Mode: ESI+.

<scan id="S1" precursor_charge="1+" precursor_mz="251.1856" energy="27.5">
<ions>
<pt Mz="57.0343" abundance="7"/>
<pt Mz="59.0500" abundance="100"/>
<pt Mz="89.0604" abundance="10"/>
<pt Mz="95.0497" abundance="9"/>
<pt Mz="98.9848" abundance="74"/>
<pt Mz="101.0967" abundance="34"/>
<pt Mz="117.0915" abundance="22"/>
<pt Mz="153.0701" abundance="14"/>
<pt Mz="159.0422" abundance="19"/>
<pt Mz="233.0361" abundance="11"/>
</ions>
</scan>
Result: Fragment formulas: 117.0915 C6H13O2+, 101.0967 C6H13O+, 89.0604 C4H9O2+, 59.0500 C3H7O+. Ion C12H27O5+, likely [M+H]+ of C12H26O5; structure open. Likely class: Organooxygen compounds. Confidence 0.98. tR 298 s.
Candidates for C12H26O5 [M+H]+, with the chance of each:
  Tetrapropylene glycol, CC(O)COC(C)COC(C)COC(C)CO (0.31)
  1-[2-[2-(2-hydroxypropoxy)propoxy]propoxy]propan-2-ol, CC(O)COCC(C)OCC(C)OCC(C)O (0.06)
  3-[3-[3-(3-hydroxypropoxy)propoxy]propoxy]propan-1-ol, OCCCOCCCOCCCOCCCO (0.05)
  CC(O)COC(C)COCC(C)OCC(C)O (0.03)
  other (0.55)

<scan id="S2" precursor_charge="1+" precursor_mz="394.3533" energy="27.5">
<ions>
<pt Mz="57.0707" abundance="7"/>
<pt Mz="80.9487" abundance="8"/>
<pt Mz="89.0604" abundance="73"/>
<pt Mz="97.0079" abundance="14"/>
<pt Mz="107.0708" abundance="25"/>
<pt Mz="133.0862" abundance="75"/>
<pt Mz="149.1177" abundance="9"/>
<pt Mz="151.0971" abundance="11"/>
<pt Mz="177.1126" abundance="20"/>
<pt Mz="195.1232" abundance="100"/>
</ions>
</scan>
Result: Ion C21H48NO5+, likely [M+NH4]+ of C21H44O5; structure open. Likely class: Organooxygen compounds. Confidence 0.96. tR 262 s.
Candidates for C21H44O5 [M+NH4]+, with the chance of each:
  2-[2-[2-(2-tridecoxyethoxy)ethoxy]ethoxy]ethanol, CCCCCCCCCCCCCOCCOCCOCCOCCO (0.13)
  2-[2-[2-(2-tridecan-7-yloxyethoxy)ethoxy]ethoxy]ethanol, CCCCCCC(CCCCCC)OCCOCCOCCOCCO (0.06)
  CCCCCCCCCCCC(C)OCCOCCOCCOCCO (in silico) (0.04)
  other (0.77)

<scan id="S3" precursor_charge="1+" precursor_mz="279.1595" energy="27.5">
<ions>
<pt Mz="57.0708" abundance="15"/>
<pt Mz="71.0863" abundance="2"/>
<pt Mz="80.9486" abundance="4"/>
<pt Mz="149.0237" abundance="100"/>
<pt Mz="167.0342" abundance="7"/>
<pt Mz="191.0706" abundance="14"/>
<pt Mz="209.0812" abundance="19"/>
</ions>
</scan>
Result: Ion C16H23O4+, likely [M+H]+ of C16H22O4; structure open. Likely class: Benzene and substituted derivatives. Confidence 0.96. tR 286 s.
Candidates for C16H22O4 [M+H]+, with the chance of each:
  2-O-pentan-2-yl 1-O-propyl benzene-1,2-dicarboxylate, CCCOC(=O)c1ccccc1C(=O)OC(C)CCC (0.06)
  Dibutyl phthalate, CCCCOC(=O)c1ccccc1C(=O)OCCCC (0.04)
  Diisobutyl phthalate, CC(C)COC(=O)c1ccccc1C(=O)OCC(C)C (0.03)
  other (0.87)

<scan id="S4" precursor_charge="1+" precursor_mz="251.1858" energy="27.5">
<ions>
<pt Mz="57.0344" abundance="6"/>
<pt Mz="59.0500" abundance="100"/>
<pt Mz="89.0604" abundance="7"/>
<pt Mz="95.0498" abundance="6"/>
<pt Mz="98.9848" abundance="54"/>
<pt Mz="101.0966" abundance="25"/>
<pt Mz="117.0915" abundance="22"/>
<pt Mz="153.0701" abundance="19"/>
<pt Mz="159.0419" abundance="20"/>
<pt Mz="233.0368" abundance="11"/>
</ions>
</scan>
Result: Fragment formulas: 101.0966 C6H13O+, 59.0500 C3H7O+. Ion C12H27O5+, likely [M+H]+ of C12H26O5; structure open. Likely class: Organooxygen compounds. Confidence 0.98. tR 255 s.
Candidates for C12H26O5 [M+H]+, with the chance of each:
  Tetrapropylene glycol, CC(O)COC(C)COC(C)COC(C)CO (0.31)
  1-[2-[2-(2-hydroxypropoxy)propoxy]propoxy]propan-2-ol, CC(O)COCC(C)OCC(C)OCC(C)O (0.06)
  3-[3-[3-(3-hydroxypropoxy)propoxy]propoxy]propan-1-ol, OCCCOCCCOCCCOCCCO (0.05)
  CC(O)COC(C)COCC(C)OCC(C)O (0.03)
  other (0.55)

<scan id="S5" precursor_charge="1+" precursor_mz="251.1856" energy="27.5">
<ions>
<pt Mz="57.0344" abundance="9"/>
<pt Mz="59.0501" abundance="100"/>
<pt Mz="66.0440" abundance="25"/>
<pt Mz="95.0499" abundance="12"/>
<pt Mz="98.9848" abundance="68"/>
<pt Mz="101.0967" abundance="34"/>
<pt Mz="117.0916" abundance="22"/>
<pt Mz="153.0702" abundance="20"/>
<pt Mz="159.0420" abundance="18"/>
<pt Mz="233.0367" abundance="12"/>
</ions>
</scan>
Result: Ion C12H27O5+, likely [M+H]+ of C12H26O5; structure open. Likely class: Organooxygen compounds. Confidence 0.96. tR 277 s.
Candidates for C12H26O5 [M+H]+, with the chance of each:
  Tetrapropylene glycol, CC(O)COC(C)COC(C)COC(C)CO (0.31)
  1-[2-[2-(2-hydroxypropoxy)propoxy]propoxy]propan-2-ol, CC(O)COCC(C)OCC(C)OCC(C)O (0.06)
  3-[3-[3-(3-hydroxypropoxy)propoxy]propoxy]propan-1-ol, OCCCOCCCOCCCOCCCO (0.05)
  CC(O)COC(C)COCC(C)OCC(C)O (0.03)
  other (0.55)

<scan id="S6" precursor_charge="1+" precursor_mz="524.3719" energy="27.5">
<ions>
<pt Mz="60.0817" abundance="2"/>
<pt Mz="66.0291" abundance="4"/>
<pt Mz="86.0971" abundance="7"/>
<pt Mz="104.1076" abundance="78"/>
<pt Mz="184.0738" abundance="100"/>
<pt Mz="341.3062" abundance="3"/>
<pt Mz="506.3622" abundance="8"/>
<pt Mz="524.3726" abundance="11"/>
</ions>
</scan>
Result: lysophosphatidylcholine; LPC 18:0; C26H54NO7P; [M+H]+. Branching and the place of the chain on the backbone are not determined. tR 291 s.

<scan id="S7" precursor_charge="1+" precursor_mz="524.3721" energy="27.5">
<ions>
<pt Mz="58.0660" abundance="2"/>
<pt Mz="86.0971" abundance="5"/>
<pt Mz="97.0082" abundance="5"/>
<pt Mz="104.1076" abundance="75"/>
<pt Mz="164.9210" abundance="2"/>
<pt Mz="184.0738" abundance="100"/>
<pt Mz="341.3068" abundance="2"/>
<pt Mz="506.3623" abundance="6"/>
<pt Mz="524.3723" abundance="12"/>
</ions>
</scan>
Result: Main product ions: 506.3623 C26H53NO6P+, 184.0738 C5H15NO4P+, 104.1076 C5H14NO+. LPC 18:0, C26H54NO7P, [M+H]+; lysophosphatidylcholine by its class-specific fragments. tR 302 s.

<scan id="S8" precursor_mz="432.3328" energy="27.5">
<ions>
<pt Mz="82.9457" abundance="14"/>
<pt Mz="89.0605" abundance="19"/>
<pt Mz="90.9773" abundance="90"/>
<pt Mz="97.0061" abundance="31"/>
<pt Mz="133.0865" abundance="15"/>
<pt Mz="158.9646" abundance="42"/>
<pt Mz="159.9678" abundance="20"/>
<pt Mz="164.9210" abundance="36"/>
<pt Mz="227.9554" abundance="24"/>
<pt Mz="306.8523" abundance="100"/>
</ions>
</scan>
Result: Not annotated. tR 267 s.

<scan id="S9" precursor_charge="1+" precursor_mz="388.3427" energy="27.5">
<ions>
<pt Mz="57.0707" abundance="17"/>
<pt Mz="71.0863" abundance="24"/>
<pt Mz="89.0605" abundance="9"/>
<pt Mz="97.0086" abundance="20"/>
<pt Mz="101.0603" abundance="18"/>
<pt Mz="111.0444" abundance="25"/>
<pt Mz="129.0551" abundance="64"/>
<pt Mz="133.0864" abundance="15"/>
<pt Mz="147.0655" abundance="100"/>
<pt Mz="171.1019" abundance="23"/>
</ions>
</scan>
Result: Fragments: 147.0655 C6H11O4+, 129.0551 C6H9O3+, 111.0444 C6H7O2+, 71.0863 C5H11+. Di(2-ethylhexyl) adipate, CCCCC(CC)COC(=O)CCCCC(=O)OCC(CC)CCCC; C22H42O4, [M+NH4]+. No standard was run. Likely class: Fatty Acyls. Confidence 0.91. tR 297 s.
Candidates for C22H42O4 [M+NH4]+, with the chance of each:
  Di(2-ethylhexyl) adipate, CCCCC(CC)COC(=O)CCCCC(=O)OCC(CC)CCCC (0.91)
  other (0.09)

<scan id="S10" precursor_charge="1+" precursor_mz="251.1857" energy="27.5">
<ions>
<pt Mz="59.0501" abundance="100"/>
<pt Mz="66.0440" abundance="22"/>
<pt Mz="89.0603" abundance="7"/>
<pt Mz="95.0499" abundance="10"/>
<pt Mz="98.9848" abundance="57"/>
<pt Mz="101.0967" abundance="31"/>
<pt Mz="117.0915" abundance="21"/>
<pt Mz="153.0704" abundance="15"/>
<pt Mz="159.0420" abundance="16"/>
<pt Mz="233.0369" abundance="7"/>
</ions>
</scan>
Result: Ion C12H27O5+, likely [M+H]+ of C12H26O5; structure open. Confidence 0.96. tR 265 s.
Candidates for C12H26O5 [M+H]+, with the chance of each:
  Tetrapropylene glycol, CC(O)COC(C)COC(C)COC(C)CO (0.31)
  1-[2-[2-(2-hydroxypropoxy)propoxy]propoxy]propan-2-ol, CC(O)COCC(C)OCC(C)OCC(C)O (0.06)
  3-[3-[3-(3-hydroxypropoxy)propoxy]propoxy]propan-1-ol, OCCCOCCCOCCCOCCCO (0.05)
  CC(O)COC(C)COCC(C)OCC(C)O (0.03)
  other (0.55)

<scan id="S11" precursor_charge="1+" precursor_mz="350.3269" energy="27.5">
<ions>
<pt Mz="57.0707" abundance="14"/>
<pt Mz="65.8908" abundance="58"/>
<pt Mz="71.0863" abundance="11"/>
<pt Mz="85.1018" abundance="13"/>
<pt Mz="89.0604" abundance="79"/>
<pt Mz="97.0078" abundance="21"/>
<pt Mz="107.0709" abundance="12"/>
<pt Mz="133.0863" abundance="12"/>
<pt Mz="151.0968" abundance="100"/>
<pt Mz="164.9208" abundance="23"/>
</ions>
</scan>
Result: Ion C19H44NO4+, likely [M+NH4]+ of C19H40O4; structure open. Likely class: Organooxygen compounds. Confidence 0.90. tR 284 s.
Candidates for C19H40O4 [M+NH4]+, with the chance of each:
  2-[2-(2-tridecoxyethoxy)ethoxy]ethanol, CCCCCCCCCCCCCOCCOCCOCCO (0.49)
  2-[2-(2-tridecan-2-yloxyethoxy)ethoxy]ethanol, CCCCCCCCCCCC(C)OCCOCCOCCO (0.05)
  other (0.46)

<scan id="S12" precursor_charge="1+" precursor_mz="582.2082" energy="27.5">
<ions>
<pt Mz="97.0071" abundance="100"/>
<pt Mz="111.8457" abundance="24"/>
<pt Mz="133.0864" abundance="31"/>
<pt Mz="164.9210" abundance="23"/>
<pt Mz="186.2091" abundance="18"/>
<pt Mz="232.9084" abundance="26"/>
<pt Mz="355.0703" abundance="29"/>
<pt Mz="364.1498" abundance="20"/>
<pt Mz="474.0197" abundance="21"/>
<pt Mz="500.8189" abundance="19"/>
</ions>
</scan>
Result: No annotation. tR 262 s.

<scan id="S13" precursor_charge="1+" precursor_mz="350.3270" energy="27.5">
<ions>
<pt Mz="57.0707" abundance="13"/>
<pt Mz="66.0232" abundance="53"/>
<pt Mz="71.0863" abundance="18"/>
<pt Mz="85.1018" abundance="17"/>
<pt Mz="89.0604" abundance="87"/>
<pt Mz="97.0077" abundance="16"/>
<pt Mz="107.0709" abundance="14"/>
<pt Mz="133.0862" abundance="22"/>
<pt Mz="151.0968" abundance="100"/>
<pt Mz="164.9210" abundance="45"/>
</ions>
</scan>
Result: Peaks explained: 151.0968 C6H15O4+, 85.1018 C6H13+, 71.0863 C5H11+. Ion C19H44NO4+, likely [M+NH4]+ of C19H40O4; structure open. Likely class: Organooxygen compounds. Confidence 0.91. tR 273 s.
Candidates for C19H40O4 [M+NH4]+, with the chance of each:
  2-[2-(2-tridecoxyethoxy)ethoxy]ethanol, CCCCCCCCCCCCCOCCOCCOCCO (0.49)
  2-[2-(2-tridecan-2-yloxyethoxy)ethoxy]ethanol, CCCCCCCCCCCC(C)OCCOCCOCCO (0.05)
  other (0.46)

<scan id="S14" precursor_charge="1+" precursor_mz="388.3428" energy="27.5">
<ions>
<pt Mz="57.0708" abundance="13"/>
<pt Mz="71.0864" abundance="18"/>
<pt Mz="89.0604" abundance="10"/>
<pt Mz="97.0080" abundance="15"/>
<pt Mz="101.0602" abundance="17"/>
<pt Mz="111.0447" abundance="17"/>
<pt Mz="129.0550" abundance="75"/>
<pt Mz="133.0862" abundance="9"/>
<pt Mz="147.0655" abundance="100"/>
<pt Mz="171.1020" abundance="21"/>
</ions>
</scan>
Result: Main product ions: 171.1020 C9H15O3+, 147.0655 C6H11O4+, 129.0550 C6H9O3+, 111.0447 C6H7O2+, 101.0602 C5H9O2+, 71.0864 C5H11+. Di(2-ethylhexyl) adipate, CCCCC(CC)COC(=O)CCCCC(=O)OCC(CC)CCCC; C22H42O4, [M+NH4]+. No standard was run. Likely class: Fatty Acyls. Confidence 0.91. tR 308 s.
Candidates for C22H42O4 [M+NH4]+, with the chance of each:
  Di(2-ethylhexyl) adipate, CCCCC(CC)COC(=O)CCCCC(=O)OCC(CC)CCCC (0.91)
  other (0.09)

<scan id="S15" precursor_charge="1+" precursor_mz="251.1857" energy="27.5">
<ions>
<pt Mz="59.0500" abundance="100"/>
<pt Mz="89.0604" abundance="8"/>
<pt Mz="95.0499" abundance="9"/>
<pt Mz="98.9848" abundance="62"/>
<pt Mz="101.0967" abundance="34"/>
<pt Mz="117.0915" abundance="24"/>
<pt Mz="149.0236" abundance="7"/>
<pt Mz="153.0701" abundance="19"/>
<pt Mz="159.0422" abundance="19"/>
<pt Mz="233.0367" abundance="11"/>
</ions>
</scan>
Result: Ion C12H27O5+, likely [M+H]+ of C12H26O5; structure open. Likely class: Organooxygen compounds. Confidence 0.97. tR 287 s.
Candidates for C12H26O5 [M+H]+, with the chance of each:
  Tetrapropylene glycol, CC(O)COC(C)COC(C)COC(C)CO (0.31)
  1-[2-[2-(2-hydroxypropoxy)propoxy]propoxy]propan-2-ol, CC(O)COCC(C)OCC(C)OCC(C)O (0.06)
  3-[3-[3-(3-hydroxypropoxy)propoxy]propoxy]propan-1-ol, OCCCOCCCOCCCOCCCO (0.05)
  CC(O)COC(C)COCC(C)OCC(C)O (0.03)
  other (0.55)

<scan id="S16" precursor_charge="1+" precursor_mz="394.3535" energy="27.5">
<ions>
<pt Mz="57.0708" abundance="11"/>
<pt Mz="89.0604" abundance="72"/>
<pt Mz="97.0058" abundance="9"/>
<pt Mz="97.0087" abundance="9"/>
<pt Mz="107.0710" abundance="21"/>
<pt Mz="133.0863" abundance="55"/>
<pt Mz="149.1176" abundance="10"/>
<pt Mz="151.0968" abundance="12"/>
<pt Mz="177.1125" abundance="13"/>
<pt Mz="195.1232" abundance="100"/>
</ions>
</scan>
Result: Ion C21H48NO5+, likely [M+NH4]+ of C21H44O5; structure open. Likely class: Organooxygen compounds. Confidence 0.95. tR 273 s.
Candidates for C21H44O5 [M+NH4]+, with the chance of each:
  2-[2-[2-(2-tridecoxyethoxy)ethoxy]ethoxy]ethanol, CCCCCCCCCCCCCOCCOCCOCCOCCO (0.13)
  2-[2-[2-(2-tridecan-7-yloxyethoxy)ethoxy]ethoxy]ethanol, CCCCCCC(CCCCCC)OCCOCCOCCOCCO (0.06)
  CCCCCCCCCCCC(C)OCCOCCOCCOCCO (in silico) (0.04)
  other (0.77)

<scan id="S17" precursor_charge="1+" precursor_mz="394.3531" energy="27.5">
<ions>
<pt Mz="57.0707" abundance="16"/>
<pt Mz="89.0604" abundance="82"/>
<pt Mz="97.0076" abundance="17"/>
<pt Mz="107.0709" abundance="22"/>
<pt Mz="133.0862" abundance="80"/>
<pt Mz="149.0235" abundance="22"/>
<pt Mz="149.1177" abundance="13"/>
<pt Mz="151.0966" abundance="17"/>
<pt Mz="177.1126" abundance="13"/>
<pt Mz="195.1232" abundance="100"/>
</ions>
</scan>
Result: Ion C21H48NO5+, likely [M+NH4]+ of C21H44O5; structure open. Likely class: Organooxygen compounds. Confidence 0.94. tR 305 s.
Candidates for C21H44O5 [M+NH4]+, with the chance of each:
  2-[2-[2-(2-tridecoxyethoxy)ethoxy]ethoxy]ethanol, CCCCCCCCCCCCCOCCOCCOCCOCCO (0.13)
  2-[2-[2-(2-tridecan-7-yloxyethoxy)ethoxy]ethoxy]ethanol, CCCCCCC(CCCCCC)OCCOCCOCCOCCO (0.06)
  CCCCCCCCCCCC(C)OCCOCCOCCOCCO (in silico) (0.04)
  other (0.77)

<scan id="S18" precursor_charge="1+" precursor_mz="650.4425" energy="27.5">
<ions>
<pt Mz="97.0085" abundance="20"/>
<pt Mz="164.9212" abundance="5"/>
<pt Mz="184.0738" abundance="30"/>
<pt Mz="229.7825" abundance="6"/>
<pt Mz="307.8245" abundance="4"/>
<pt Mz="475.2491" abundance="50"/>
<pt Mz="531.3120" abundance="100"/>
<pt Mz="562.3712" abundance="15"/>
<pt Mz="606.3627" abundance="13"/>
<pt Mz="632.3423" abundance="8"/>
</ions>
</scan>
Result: Unknown. tR 269 s.

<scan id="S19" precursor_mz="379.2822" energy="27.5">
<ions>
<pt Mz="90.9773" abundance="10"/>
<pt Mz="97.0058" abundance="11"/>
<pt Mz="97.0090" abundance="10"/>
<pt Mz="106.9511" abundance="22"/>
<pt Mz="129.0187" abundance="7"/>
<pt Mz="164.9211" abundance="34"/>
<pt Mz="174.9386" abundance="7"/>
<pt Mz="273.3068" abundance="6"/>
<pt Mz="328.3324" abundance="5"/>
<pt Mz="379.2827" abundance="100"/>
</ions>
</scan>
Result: No annotation. tR 288 s.

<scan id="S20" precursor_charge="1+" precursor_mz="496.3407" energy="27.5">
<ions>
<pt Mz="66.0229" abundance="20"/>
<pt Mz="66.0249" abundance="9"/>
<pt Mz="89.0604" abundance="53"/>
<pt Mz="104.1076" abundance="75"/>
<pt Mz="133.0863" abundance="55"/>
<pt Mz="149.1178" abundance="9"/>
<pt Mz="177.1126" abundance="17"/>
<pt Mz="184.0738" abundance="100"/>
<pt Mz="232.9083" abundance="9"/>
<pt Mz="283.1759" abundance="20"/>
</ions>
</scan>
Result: Peaks explained: 184.0738 C5H15NO4P+, 149.1178 C7H17O3+, 104.1076 C5H14NO+. The ion is C24H51NO7P+. Likely class: Glycerophospholipids. Confidence 0.99. tR 252 s.

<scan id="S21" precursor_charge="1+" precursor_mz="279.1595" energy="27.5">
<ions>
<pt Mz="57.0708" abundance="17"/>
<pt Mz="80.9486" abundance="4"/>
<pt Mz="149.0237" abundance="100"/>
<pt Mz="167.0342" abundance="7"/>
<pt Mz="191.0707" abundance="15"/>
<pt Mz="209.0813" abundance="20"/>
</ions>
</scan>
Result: Fragments: 209.0813 C11H13O4+, 149.0237 C8H5O3+, 57.0708 C4H9+. Ion C16H23O4+, likely [M+H]+ of C16H22O4; structure open. Confidence 0.96. tR 275 s.
Candidates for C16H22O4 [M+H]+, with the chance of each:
  2-O-pentan-2-yl 1-O-propyl benzene-1,2-dicarboxylate, CCCOC(=O)c1ccccc1C(=O)OC(C)CCC (0.06)
  Dibutyl phthalate, CCCCOC(=O)c1ccccc1C(=O)OCCCC (0.04)
  Diisobutyl phthalate, CC(C)COC(=O)c1ccccc1C(=O)OCC(C)C (0.03)
  other (0.87)

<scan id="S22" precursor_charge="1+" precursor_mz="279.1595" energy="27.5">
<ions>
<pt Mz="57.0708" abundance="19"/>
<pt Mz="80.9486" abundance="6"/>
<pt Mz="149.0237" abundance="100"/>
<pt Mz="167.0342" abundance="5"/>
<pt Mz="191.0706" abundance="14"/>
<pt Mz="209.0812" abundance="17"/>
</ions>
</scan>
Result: Peaks explained: 149.0237 C8H5O3+, 57.0708 C4H9+. Ion C16H23O4+, likely [M+H]+ of C16H22O4; structure open. Likely class: Benzene and substituted derivatives. Confidence 0.96. tR 254 s.
Candidates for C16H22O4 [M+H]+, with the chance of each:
  2-O-pentan-2-yl 1-O-propyl benzene-1,2-dicarboxylate, CCCOC(=O)c1ccccc1C(=O)OC(C)CCC (0.06)
  Dibutyl phthalate, CCCCOC(=O)c1ccccc1C(=O)OCCCC (0.04)
  Diisobutyl phthalate, CC(C)COC(=O)c1ccccc1C(=O)OCC(C)C (0.03)
  other (0.87)

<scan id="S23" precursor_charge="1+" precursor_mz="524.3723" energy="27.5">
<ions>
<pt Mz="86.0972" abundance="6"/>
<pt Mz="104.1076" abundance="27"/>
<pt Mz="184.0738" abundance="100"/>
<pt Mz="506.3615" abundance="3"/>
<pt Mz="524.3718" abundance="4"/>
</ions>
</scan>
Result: Assigned ions: 184.0738 C5H15NO4P+, 104.1076 C5H14NO+, 86.0972 C5H12N+. Level 3: LPC 18:0 | C26H54NO7P | [M+H]+. Branching and the place of the chain on the backbone are not determined. tR 271 s.

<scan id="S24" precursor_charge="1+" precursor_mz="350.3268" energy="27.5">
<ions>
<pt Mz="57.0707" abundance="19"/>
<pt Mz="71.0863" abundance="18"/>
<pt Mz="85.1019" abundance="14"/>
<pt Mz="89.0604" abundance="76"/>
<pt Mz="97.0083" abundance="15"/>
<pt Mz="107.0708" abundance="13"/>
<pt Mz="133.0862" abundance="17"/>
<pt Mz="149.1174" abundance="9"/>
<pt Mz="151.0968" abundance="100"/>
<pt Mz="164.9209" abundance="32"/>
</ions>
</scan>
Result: Fragment formulas: 151.0968 C6H15O4+, 149.1174 C7H17O3+, 107.0708 C4H11O3+, 85.1019 C6H13+, 71.0863 C5H11+, 57.0707 C4H9+. Ion C19H44NO4+, likely [M+NH4]+ of C19H40O4; structure open. Likely class: Organooxygen compounds. Confidence 0.93. tR 295 s.
Candidates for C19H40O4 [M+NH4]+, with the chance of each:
  2-[2-(2-tridecoxyethoxy)ethoxy]ethanol, CCCCCCCCCCCCCOCCOCCOCCO (0.49)
  2-[2-(2-tridecan-2-yloxyethoxy)ethoxy]ethanol, CCCCCCCCCCCC(C)OCCOCCOCCO (0.05)
  other (0.46)

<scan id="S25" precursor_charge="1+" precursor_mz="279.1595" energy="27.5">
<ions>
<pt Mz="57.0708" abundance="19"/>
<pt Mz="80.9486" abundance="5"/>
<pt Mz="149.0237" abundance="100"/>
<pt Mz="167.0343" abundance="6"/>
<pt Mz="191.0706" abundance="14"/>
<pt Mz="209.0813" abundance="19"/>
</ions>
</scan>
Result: Assigned ions: 149.0237 C8H5O3+, 57.0708 C4H9+. Ion C16H23O4+, likely [M+H]+ of C16H22O4; structure open. Likely class: Benzene and substituted derivatives. Confidence 0.96. tR 264 s.
Candidates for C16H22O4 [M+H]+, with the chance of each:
  2-O-pentan-2-yl 1-O-propyl benzene-1,2-dicarboxylate, CCCOC(=O)c1ccccc1C(=O)OC(C)CCC (0.06)
  Dibutyl phthalate, CCCCOC(=O)c1ccccc1C(=O)OCCCC (0.04)
  Diisobutyl phthalate, CC(C)COC(=O)c1ccccc1C(=O)OCC(C)C (0.03)
  other (0.87)

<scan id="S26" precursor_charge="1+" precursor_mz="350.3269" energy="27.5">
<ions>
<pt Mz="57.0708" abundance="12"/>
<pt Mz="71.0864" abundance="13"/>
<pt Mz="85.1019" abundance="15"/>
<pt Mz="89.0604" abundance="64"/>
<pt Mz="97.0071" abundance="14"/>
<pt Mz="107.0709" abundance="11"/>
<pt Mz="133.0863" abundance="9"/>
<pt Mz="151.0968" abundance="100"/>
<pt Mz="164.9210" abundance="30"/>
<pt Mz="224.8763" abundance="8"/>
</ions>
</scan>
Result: Ion C19H44NO4+, likely [M+NH4]+ of C19H40O4; structure open. Likely class: Organooxygen compounds. Confidence 0.92. tR 262 s.
Candidates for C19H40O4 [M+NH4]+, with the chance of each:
  2-[2-(2-tridecoxyethoxy)ethoxy]ethanol, CCCCCCCCCCCCCOCCOCCOCCO (0.49)
  2-[2-(2-tridecan-2-yloxyethoxy)ethoxy]ethanol, CCCCCCCCCCCC(C)OCCOCCOCCO (0.05)
  other (0.46)

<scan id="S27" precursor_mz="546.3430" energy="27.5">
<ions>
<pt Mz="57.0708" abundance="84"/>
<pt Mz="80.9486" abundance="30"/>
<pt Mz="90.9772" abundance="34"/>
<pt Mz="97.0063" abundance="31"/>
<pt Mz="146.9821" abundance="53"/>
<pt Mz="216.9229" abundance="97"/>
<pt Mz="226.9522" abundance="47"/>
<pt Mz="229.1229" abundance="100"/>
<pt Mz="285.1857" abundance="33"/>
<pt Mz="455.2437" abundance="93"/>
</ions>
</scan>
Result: Unassigned. tR 261 s.

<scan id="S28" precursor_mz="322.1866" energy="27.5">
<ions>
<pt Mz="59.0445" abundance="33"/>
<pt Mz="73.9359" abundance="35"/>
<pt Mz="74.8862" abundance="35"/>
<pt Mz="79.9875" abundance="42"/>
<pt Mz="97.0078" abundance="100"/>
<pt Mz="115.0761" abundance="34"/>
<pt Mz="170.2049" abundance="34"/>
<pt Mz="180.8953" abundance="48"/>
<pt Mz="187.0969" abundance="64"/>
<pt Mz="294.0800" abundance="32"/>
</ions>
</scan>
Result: No confident match or formula. tR 256 s.

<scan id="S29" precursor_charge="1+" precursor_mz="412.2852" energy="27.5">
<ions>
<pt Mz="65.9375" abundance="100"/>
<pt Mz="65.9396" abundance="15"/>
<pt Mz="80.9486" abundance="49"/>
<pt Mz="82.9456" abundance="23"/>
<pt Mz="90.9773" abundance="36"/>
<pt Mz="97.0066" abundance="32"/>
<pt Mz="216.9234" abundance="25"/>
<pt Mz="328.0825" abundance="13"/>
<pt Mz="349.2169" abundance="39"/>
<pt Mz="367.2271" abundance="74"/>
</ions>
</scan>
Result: No confident match or formula. tR 257 s.

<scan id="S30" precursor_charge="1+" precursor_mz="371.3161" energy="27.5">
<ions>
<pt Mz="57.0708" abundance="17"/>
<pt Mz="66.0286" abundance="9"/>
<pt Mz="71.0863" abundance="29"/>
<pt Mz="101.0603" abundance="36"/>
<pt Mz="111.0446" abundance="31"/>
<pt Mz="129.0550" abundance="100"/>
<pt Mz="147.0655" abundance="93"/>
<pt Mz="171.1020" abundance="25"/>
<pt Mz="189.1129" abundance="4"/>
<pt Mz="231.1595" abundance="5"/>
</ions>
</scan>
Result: Fragments: 147.0655 C6H11O4+, 129.0550 C6H9O3+, 111.0446 C6H7O2+, 101.0603 C5H9O2+. Level 3: C22H42O4 | [M+H]+ | Di(2-ethylhexyl) adipate or isomer | CCCCC(CC)COC(=O)CCCCC(=O)OCC(CC)CCCC. Compound class: Lipids and lipid-like molecules > Fatty Acyls. tR 313 s.

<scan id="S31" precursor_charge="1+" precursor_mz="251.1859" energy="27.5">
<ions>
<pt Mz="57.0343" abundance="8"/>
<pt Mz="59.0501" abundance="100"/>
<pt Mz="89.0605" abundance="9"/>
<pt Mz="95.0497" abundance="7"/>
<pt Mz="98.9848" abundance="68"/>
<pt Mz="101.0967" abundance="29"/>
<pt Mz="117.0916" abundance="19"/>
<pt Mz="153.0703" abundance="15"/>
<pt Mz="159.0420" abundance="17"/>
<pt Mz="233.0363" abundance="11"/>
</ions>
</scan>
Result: Peaks explained: 117.0916 C6H13O2+, 101.0967 C6H13O+, 95.0497 C6H7O+, 89.0605 C4H9O2+, 59.0501 C3H7O+, 57.0343 C3H5O+. Ion C12H27O5+, likely [M+H]+ of C12H26O5; structure open. Confidence 0.98. tR 309 s.
Candidates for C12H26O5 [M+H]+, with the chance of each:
  Tetrapropylene glycol, CC(O)COC(C)COC(C)COC(C)CO (0.31)
  1-[2-[2-(2-hydroxypropoxy)propoxy]propoxy]propan-2-ol, CC(O)COCC(C)OCC(C)OCC(C)O (0.06)
  3-[3-[3-(3-hydroxypropoxy)propoxy]propoxy]propan-1-ol, OCCCOCCCOCCCOCCCO (0.05)
  CC(O)COC(C)COCC(C)OCC(C)O (0.03)
  other (0.55)

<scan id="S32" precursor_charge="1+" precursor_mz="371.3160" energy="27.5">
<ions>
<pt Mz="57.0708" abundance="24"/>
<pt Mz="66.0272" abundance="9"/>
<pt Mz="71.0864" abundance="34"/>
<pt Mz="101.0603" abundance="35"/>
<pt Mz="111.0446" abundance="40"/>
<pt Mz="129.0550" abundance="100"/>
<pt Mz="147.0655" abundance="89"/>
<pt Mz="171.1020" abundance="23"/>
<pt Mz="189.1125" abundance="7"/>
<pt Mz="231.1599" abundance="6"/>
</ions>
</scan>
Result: [M+H]+ of C22H42O4. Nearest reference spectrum Di(2-ethylhexyl) adipate, CCCCC(CC)COC(=O)CCCCC(=O)OCC(CC)CCCC; the fit is partial, so an isomer is as likely. tR 302 s.

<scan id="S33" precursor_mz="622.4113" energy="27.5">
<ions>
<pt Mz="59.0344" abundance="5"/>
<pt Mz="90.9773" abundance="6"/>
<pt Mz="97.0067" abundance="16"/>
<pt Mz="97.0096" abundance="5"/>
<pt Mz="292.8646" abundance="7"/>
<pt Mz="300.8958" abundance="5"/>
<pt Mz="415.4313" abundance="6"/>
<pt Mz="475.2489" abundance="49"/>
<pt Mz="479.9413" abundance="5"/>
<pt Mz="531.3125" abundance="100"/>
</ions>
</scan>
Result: Unassigned. tR 268 s.

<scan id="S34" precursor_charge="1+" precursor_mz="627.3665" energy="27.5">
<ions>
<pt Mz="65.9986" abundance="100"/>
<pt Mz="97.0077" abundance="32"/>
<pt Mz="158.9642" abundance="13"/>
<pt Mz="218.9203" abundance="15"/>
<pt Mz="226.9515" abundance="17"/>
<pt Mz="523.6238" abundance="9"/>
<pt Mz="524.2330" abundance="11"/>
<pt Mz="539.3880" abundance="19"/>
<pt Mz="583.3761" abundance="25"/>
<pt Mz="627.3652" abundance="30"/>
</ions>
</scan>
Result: Not annotated. tR 271 s.

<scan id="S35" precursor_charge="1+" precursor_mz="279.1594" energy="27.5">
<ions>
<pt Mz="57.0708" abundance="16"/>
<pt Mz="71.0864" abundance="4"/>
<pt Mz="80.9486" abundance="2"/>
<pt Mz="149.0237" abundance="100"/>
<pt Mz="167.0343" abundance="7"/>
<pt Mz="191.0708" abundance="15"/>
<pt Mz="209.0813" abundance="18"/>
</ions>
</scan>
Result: Ion C16H23O4+, likely [M+H]+ of C16H22O4; structure open. Likely class: Benzene and substituted derivatives. Confidence 0.96. tR 307 s.
Candidates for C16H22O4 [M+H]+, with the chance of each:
  2-O-pentan-2-yl 1-O-propyl benzene-1,2-dicarboxylate, CCCOC(=O)c1ccccc1C(=O)OC(C)CCC (0.06)
  Dibutyl phthalate, CCCCOC(=O)c1ccccc1C(=O)OCCCC (0.04)
  Diisobutyl phthalate, CC(C)COC(=O)c1ccccc1C(=O)OCC(C)C (0.03)
  other (0.87)

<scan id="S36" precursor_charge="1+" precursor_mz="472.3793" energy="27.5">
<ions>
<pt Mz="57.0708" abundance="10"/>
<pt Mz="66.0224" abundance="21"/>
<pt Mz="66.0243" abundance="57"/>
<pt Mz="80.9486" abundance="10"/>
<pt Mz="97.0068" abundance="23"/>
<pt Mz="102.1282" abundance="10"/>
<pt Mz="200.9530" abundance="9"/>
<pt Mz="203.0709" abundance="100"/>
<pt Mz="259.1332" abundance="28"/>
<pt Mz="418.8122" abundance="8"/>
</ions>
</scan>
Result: The ion is C30H50NO3+. Confidence 0.91. tR 307 s.

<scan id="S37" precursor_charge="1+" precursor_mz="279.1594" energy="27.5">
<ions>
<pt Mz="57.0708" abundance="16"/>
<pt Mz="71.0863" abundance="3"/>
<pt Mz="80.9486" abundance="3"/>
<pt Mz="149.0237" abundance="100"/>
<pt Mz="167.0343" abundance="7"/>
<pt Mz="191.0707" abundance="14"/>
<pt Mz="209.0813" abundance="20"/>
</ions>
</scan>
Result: Assigned ions: 209.0813 C11H13O4+, 191.0707 C11H11O3+, 167.0343 C8H7O4+, 149.0237 C8H5O3+, 57.0708 C4H9+. Ion C16H23O4+, likely [M+H]+ of C16H22O4; structure open. Likely class: Benzene and substituted derivatives. Confidence 0.96. tR 297 s.
Candidates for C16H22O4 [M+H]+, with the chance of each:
  2-O-pentan-2-yl 1-O-propyl benzene-1,2-dicarboxylate, CCCOC(=O)c1ccccc1C(=O)OC(C)CCC (0.06)
  Dibutyl phthalate, CCCCOC(=O)c1ccccc1C(=O)OCCCC (0.04)
  Diisobutyl phthalate, CC(C)COC(=O)c1ccccc1C(=O)OCC(C)C (0.03)
  other (0.87)

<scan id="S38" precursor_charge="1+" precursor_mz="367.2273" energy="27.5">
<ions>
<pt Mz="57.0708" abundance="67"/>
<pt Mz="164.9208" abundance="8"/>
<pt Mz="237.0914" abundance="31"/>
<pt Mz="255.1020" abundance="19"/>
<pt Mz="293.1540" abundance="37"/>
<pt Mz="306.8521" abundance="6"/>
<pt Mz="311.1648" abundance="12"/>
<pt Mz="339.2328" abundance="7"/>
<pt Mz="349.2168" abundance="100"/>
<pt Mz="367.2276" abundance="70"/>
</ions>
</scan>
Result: Assigned ions: 349.2168 C24H29O2+, 311.1648 C20H23O3+, 293.1540 C20H21O2+, 255.1020 C16H15O3+, 237.0914 C16H13O2+, 57.0708 C4H9+. The ion is C24H31O3+. Confidence 0.99. tR 254 s.

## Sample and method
Organism or sample type: Homo sapiens
Acquired on: Thermo Q Exactive Orbitrap
Sample: method: ACN phase; reversed phase C18; positive mode; time: day 19; extract: ACN phase; material: Adipocyte spheroids; strain: TERT-hWA; treatment: adipogenic differentiation cocktail
Dataset: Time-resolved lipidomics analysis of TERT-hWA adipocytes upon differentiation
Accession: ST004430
